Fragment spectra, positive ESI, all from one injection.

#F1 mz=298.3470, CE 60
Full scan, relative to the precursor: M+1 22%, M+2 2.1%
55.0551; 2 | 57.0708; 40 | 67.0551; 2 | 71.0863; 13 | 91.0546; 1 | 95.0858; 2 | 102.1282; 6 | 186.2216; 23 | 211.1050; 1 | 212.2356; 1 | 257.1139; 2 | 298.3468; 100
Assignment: Main product ions: 186.2216 C12H28N+, 71.0863 C5H11+, 57.0708 C4H9+. Composition C20H44N+; not identified further. Likely class: Organonitrogen compounds. Retention time: 714 s.

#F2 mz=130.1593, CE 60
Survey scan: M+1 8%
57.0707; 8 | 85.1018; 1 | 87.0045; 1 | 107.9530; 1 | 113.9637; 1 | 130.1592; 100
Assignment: Peaks explained: 85.1018 C6H13+, 57.0707 C4H9+. Composition C8H20N+; not identified further. Retention time: 716 s.

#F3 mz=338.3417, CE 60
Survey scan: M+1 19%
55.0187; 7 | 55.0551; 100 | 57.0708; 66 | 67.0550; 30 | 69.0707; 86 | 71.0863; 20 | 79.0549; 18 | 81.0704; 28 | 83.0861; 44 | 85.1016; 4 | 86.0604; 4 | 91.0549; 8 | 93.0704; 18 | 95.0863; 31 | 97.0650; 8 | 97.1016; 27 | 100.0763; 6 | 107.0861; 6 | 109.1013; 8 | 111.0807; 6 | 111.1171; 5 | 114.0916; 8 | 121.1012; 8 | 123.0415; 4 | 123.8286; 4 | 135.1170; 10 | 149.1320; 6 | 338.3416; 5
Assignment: Peaks explained: 69.0707 C5H9+, 55.0551 C4H7+. Composition C22H44NO+; not identified further. Retention time: 717 s.

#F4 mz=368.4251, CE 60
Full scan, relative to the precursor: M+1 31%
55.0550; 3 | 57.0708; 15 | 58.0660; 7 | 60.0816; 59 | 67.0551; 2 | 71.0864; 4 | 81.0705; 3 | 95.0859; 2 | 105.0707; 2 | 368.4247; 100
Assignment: Main product ions: 71.0864 C5H11+, 60.0816 C3H10N+, 58.0660 C3H8N+, 57.0708 C4H9+. C25H54N+; most likely C25H54N as [M]+. No structure assigned. Likely class: Organonitrogen compounds. Retention time: 718 s.
Ranked candidates for C25H54N [M]+: docosyl(trimethyl)azanium, CCCCCCCCCCCCCCCCCCCCCC[N+](C)(C)C: 0.57 | none of these: 0.43

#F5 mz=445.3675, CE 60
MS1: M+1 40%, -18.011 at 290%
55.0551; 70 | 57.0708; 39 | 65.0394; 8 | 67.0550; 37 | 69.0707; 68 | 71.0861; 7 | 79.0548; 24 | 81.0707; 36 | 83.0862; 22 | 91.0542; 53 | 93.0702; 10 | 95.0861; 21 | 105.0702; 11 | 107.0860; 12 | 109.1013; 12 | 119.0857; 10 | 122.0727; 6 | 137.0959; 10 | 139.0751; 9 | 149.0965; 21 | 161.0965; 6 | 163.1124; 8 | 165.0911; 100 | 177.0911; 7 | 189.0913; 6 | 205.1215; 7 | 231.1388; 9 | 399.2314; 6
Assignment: Peaks explained: 165.0911 C10H13O2+, 55.0551 C4H7+. Composition C29H49O3+; not identified further. Retention time: 719 s.

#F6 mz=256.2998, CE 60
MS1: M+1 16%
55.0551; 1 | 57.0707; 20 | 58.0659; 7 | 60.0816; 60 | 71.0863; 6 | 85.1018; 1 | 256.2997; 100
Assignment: Main product ions: 71.0863 C5H11+, 60.0816 C3H10N+, 58.0659 C3H8N+, 57.0707 C4H9+. Trimethyltetradecylammonium, CCCCCCCCCCCCCC[N+](C)(C)C or a close isomer (C17H38N, [M]+). Retention time: 721 s.
Ranked candidates for C17H38N [M]+: Trimethyltetradecylammonium, CCCCCCCCCCCCCC[N+](C)(C)C: 0.94 | none of these: 0.06

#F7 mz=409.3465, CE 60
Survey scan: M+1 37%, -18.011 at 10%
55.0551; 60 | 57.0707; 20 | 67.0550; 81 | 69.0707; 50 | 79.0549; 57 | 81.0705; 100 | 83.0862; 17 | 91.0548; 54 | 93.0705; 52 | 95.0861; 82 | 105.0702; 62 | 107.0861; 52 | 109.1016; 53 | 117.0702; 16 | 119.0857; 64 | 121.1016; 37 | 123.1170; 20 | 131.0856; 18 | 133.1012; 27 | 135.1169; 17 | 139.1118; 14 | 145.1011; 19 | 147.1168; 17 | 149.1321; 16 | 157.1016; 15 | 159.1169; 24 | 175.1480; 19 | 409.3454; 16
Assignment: Fragment formulas: 95.0861 C7H11+, 81.0705 C6H9+, 67.0550 C5H7+. Composition C29H45O+; not identified further. Retention time: 721 s.

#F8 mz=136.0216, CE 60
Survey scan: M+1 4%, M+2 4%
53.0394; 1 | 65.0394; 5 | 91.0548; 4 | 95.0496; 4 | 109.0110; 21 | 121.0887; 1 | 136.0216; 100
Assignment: Fragments: 109.0110 C6H5S+, 65.0394 C5H5+. Composition C7H6NS+; not identified further. Retention time: 721 s.

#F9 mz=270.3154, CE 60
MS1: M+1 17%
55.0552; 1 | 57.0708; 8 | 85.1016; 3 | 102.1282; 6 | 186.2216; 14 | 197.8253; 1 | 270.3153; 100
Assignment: Fragment formulas: 186.2216 C12H28N+, 102.1282 C6H16N+, 57.0708 C4H9+. Composition C18H40N+; not identified further. Likely class: Organonitrogen compounds. Retention time: 723 s.

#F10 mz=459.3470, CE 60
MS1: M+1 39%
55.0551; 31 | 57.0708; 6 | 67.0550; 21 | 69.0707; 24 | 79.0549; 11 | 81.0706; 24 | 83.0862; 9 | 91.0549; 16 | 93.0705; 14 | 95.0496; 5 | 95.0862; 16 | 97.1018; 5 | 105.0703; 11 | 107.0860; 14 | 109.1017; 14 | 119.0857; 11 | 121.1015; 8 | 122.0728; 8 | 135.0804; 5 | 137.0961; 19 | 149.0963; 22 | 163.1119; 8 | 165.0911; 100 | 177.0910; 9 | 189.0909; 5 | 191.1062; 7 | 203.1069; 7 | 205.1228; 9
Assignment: Composition C29H47O4+; not identified further. Retention time: 725 s.

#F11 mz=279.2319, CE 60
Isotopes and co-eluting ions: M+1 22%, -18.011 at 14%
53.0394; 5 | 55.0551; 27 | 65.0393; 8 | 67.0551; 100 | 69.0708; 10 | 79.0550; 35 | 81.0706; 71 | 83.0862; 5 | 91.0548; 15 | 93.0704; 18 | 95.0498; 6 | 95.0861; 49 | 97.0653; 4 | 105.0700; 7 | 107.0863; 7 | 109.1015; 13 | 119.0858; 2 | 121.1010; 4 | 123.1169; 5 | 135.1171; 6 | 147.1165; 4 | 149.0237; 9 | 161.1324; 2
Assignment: Fragment formulas: 81.0706 C6H9+, 67.0551 C5H7+. Composition C18H31O2+; not identified further. Retention time: 725 s.

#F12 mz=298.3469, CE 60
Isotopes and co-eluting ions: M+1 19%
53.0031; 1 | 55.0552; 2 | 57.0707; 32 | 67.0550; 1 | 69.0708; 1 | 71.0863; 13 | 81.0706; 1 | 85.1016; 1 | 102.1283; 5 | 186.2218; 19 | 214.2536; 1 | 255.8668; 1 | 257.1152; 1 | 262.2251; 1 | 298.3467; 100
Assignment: Peaks explained: 186.2218 C12H28N+, 57.0707 C4H9+. Composition C20H44N+; not identified further. Likely class: Organonitrogen compounds. Retention time: 727 s.

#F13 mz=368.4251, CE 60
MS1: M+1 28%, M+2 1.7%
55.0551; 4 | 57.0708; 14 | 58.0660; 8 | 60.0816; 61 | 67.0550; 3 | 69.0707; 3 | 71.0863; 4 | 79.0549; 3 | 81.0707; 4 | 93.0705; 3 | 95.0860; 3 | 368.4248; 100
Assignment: Main product ions: 60.0816 C3H10N+, 57.0708 C4H9+. C25H54N+; most likely C25H54N as [M]+. No structure assigned. Retention time: 729 s.
Ranked candidates for C25H54N [M]+: docosyl(trimethyl)azanium, CCCCCCCCCCCCCCCCCCCCCC[N+](C)(C)C: 0.54 | none of these: 0.46

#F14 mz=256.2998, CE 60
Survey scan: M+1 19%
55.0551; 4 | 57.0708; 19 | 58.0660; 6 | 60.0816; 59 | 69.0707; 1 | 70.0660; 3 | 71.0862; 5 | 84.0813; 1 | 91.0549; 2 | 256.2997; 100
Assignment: Assigned ions: 60.0816 C3H10N+, 58.0660 C3H8N+, 57.0708 C4H9+. Trimethyltetradecylammonium, CCCCCCCCCCCCCC[N+](C)(C)C or a close isomer (C17H38N, [M]+). Likely class: Organonitrogen compounds. Retention time: 731 s.
Ranked candidates for C17H38N [M]+: Trimethyltetradecylammonium, CCCCCCCCCCCCCC[N+](C)(C)C: 0.94 | none of these: 0.06

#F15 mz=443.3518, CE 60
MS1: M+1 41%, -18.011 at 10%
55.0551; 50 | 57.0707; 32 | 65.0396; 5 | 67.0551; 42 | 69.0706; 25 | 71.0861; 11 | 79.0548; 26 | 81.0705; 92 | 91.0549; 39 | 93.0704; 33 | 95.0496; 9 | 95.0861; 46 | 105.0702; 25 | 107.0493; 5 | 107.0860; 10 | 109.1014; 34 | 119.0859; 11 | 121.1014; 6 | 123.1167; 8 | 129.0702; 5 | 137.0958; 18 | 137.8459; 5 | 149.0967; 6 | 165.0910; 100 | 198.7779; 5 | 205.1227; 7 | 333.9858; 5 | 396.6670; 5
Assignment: Main product ions: 165.0910 C10H13O2+, 95.0861 C7H11+, 81.0705 C6H9+, 55.0551 C4H7+. Composition C29H47O3+; not identified further. Retention time: 732 s.
Ranked candidates: 13'-carboxy-alpha-tocopherol, Cc1c(C)c2c(c(C)c1O)CCC(C)(CCCC(C)CCCC(C)CCCC(C)C(=O)O)O2 as [M+H-H2O]+: 0.17 | CC(C)=CCCC(C)=CCCC(C)=CCCC(C)(O)CCc1c(C)c(O)c(C)c(C)c1O as [M+H]+: 0.06 | CC(C=O)=CCCC(C)CCCC(C)CCCC1(C)CCc2c(C)c(O)c(C)c(C)c2O1 as [M+H]+ (in silico): 0.04 | none of these: 0.73

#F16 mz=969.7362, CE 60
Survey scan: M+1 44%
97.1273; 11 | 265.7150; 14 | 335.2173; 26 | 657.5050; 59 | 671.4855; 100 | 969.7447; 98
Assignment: Unknown. Retention time: 732 s.

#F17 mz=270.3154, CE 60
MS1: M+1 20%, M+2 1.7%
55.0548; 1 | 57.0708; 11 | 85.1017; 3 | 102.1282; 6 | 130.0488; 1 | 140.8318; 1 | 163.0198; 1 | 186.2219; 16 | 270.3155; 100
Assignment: Fragment formulas: 186.2219 C12H28N+, 102.1282 C6H16N+, 57.0708 C4H9+. Composition C18H40N+; not identified further. Retention time: 733 s.

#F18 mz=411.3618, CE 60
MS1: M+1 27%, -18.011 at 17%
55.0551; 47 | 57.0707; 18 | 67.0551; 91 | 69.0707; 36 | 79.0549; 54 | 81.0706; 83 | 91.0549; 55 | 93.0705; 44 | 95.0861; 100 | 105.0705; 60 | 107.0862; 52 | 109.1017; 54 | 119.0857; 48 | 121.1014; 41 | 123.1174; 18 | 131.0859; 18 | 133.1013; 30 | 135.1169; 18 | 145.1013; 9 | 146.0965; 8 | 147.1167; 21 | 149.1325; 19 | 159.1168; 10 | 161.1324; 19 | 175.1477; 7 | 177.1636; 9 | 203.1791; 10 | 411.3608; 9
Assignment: Main product ions: 105.0705 C8H9+, 95.0861 C7H11+, 81.0706 C6H9+, 67.0551 C5H7+. Composition C29H47O+; not identified further. Retention time: 734 s.

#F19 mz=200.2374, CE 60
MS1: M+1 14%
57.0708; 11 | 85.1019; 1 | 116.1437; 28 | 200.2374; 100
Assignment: Main product ions: 116.1437 C7H18N+, 57.0708 C4H9+. Composition C13H30N+; not identified further. Retention time: 735 s.

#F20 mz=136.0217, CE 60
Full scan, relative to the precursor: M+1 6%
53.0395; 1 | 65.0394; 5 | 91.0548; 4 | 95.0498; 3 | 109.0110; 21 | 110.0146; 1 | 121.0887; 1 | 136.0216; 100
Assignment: Main product ions: 109.0110 C6H5S+, 65.0394 C5H5+. Composition C7H6NS+; not identified further. Retention time: 736 s.

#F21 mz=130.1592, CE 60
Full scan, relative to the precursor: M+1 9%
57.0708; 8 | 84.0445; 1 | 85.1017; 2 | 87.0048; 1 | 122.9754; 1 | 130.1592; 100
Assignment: Fragment formulas: 85.1017 C6H13+, 57.0708 C4H9+. Composition C8H20N+; not identified further. Retention time: 738 s.

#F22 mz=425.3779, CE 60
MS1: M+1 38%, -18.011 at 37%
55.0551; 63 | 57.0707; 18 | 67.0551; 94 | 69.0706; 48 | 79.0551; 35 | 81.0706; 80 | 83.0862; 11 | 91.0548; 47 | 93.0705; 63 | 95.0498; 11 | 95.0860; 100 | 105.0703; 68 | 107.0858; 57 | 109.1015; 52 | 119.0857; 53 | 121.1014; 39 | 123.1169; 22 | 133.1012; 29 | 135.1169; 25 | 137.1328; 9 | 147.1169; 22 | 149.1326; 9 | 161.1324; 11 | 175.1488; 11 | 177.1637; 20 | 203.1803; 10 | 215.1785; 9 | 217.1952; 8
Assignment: Fragments: 95.0860 C7H11+, 67.0551 C5H7+. Composition C30H49O+; not identified further. Retention time: 738 s.

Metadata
Organism or sample type: Rattus norvegicus
Acquired on: Thermo Q Exactive Orbitrap
Sample metadata: material: feces; time: 2 weeks; dose: 0.07875 g/kg body weight; health: CCl4-induced liver fibrosis; treatment: Rhododendron molle extract; concentration: 0.07875g/kg (body weight)
Study: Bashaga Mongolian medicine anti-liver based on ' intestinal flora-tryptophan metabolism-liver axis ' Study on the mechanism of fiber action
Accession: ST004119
